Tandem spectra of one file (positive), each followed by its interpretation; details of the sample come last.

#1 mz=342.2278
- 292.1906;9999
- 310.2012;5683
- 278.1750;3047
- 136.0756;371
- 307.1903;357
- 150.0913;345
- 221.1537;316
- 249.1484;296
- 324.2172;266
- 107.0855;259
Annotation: Ion C18H32NO5+, likely [M+H]+ of C18H31NO5; structure open. Estimated probability 0.96. Eluted at 511 s.

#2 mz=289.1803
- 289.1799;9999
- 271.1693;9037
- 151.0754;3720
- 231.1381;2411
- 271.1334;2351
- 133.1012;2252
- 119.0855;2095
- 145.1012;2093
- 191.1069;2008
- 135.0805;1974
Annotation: Ion formula C18H25O3+; adduct and structure open. Estimated probability 0.98. Eluted at 507 s.

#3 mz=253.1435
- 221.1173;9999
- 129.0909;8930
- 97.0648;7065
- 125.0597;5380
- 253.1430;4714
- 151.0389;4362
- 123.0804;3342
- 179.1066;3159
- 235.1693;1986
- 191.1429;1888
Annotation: Ion formula C14H21O4+; adduct and structure open. Estimated probability 1.00. Eluted at 514 s.

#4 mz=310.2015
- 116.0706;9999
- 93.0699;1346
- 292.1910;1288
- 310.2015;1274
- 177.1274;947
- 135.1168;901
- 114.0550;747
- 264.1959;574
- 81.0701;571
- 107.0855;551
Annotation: Ion formula C17H28NO4+; adduct and structure open. Estimated probability 1.00. Eluted at 505 s.

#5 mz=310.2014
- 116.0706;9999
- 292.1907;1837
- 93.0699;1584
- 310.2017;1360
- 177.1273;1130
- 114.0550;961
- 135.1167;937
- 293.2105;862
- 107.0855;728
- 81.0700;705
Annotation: Main product ions: 292.1907 C17H26NO3+, 116.0706 C5H10NO2+. Ion formula C17H28NO4+; adduct and structure open. Likely class: Carboxylic acids and derivatives. Estimated probability 1.00. Eluted at 517 s.

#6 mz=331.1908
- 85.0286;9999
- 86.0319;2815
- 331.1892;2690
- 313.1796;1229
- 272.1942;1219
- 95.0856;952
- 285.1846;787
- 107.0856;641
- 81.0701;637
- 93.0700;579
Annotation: Assigned ions: 313.1796 C20H25O3+, 85.0286 C4H5O2+. Ion formula C20H27O4+; adduct and structure open. Estimated probability 0.99. Eluted at 508 s.

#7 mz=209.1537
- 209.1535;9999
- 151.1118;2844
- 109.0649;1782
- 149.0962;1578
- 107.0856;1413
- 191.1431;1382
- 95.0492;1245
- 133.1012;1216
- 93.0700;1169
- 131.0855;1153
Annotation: Assigned ions: 191.1431 C13H19O+, 151.1118 C10H15O+, 149.0962 C10H13O+, 109.0649 C7H9O+, 107.0856 C8H11+, 95.0492 C6H7O+. Ion formula C13H21O2+; adduct and structure open. Estimated probability 1.00. Eluted at 504 s.

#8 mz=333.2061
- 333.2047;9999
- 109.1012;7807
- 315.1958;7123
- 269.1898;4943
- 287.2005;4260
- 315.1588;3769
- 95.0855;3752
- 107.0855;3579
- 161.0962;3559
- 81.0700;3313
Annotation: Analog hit: 12,15-dihydroxy-7-methyl-8-oxabicyclo[11.3.0]hexadeca-2,10-dien-9-one | CC1CCCC=CC2CC(O)CC2C(O)C=CC(=O)O1 | [M+H-H2O]+ | delta +70.0419 | +C4H6O. Ion formula C20H29O4+. Treat the relationship as a lead only. Eluted at 514 s.

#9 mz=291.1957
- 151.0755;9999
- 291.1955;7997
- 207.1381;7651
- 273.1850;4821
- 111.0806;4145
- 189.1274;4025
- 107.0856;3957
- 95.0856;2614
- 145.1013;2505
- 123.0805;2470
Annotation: Ion formula C18H27O3+; adduct and structure open. Estimated probability 0.99. Eluted at 506 s.

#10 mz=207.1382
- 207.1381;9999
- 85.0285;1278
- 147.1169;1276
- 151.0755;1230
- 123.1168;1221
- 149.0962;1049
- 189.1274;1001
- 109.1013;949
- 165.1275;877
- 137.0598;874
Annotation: Main product ions: 147.1169 C11H15+, 85.0285 C4H5O2+. Ion formula C13H19O2+; adduct and structure open. Estimated probability 1.00. Eluted at 507 s.

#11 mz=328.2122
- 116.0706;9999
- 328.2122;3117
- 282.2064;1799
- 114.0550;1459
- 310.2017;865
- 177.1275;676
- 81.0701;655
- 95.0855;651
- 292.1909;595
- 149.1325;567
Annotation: Peaks explained: 282.2064 C16H28NO3+, 116.0706 C5H10NO2+, 114.0550 C5H8NO2+. Ion formula C17H30NO5+; adduct and structure open. Estimated probability 1.00. Eluted at 505 s.

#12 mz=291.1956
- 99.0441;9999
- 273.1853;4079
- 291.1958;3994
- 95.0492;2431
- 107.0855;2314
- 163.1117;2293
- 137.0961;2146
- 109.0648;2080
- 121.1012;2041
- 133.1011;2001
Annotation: Fragment formulas: 273.1853 C18H25O2+, 163.1117 C11H15O+, 137.0961 C9H13O+, 107.0855 C8H11+, 99.0441 C5H7O2+, 95.0492 C6H7O+. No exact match. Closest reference: nandrolone, CC12CCC3C4=C(CCC3C1CCC2O)CC(=O)CC4 ([M+H]+ 275.2006), shifted by +15.9949 (+O). That gives C18H26O3 ([M+H]+). The link is tentative. Eluted at 512 s.

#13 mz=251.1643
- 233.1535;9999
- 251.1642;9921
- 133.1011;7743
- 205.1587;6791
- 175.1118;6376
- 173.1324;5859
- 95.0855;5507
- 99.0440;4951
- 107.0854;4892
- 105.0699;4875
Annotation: Peaks explained: 233.1535 C15H21O2+, 205.1587 C14H21O+, 175.1118 C12H15O+, 133.1011 C10H13+. Level 3: related to the [M+H]+ ion of parthenolide, C=C1C(=O)OC2C1CCC(C)=CCCC1(C)OC21, with +H2 (+2.0157 Da). Ion C15H23O3+, neutral C15H22O3. Most simply two more hydrogens (a reduced form), position undetermined. The formula is firmer than the structure. Eluted at 519 s.

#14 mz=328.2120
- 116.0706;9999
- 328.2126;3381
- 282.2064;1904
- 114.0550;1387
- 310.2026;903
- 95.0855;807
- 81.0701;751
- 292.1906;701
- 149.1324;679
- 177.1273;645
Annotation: Fragment formulas: 282.2064 C16H28NO3+, 116.0706 C5H10NO2+, 114.0550 C5H8NO2+. Ion formula C17H30NO5+; adduct and structure open. Likely class: Carboxylic acids and derivatives. Estimated probability 1.00. Eluted at 511 s.

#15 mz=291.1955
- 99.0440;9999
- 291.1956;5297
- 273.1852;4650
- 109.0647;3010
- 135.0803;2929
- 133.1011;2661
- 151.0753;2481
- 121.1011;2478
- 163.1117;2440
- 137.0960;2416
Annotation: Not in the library, but it fragments like nandrolone (CC12CCC3C4=C(CCC3C1CCC2O)CC(=O)CC4) offset by +15.9949 = +O. Likely C18H26O3, observed as [M+H]+. The link is tentative. Eluted at 518 s.

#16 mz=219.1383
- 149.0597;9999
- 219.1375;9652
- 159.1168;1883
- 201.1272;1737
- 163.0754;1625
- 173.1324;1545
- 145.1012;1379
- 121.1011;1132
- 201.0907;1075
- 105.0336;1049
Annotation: Assigned ions: 159.1168 C12H15+, 149.0597 C9H9O2+. Ion formula C14H19O2+; adduct and structure open. Estimated probability 1.00. Eluted at 509 s.

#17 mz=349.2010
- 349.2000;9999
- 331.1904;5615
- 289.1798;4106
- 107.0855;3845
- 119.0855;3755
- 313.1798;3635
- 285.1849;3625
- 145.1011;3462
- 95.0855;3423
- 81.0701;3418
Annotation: Assigned ions: 331.1904 C20H27O4+, 289.1798 C18H25O3+, 107.0855 C8H11+. Ion C20H29O5+, likely [M+H]+ of C20H28O5; structure open. Estimated probability 0.84. Eluted at 515 s.

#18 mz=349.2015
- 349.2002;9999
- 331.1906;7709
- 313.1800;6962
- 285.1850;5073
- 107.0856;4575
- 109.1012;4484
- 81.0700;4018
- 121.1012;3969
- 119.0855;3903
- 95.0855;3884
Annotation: Fragments: 331.1906 C20H27O4+, 313.1800 C20H25O3+, 285.1850 C19H25O2+. Ion C20H29O5+, likely [M+H]+ of C20H28O5; structure open. Estimated probability 0.87. Eluted at 509 s.

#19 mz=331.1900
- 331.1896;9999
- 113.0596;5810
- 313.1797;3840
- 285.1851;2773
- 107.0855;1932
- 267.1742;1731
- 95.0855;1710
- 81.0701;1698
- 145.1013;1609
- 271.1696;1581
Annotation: Ion formula C20H27O4+; adduct and structure open. Estimated probability 1.00. Eluted at 516 s.

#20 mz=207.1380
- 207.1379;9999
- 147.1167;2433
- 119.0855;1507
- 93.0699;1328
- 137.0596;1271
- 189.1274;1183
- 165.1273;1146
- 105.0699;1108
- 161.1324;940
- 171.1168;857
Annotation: Fragments: 189.1274 C13H17O+, 165.1273 C11H17O+, 147.1167 C11H15+, 137.0596 C8H9O2+, 119.0855 C9H11+, 93.0699 C7H9+. Ion formula C13H19O2+; adduct and structure open. Estimated probability 1.00. Eluted at 519 s.

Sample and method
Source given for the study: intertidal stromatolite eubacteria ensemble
Instrument: Q Exactive
Run details: setting: stromatolite barrage pool; method: C18 reverse phase, positive ESI, Q Exactive; site: S2; material: pool water (dissolved organic matter); extract: methanol (100%)
Study: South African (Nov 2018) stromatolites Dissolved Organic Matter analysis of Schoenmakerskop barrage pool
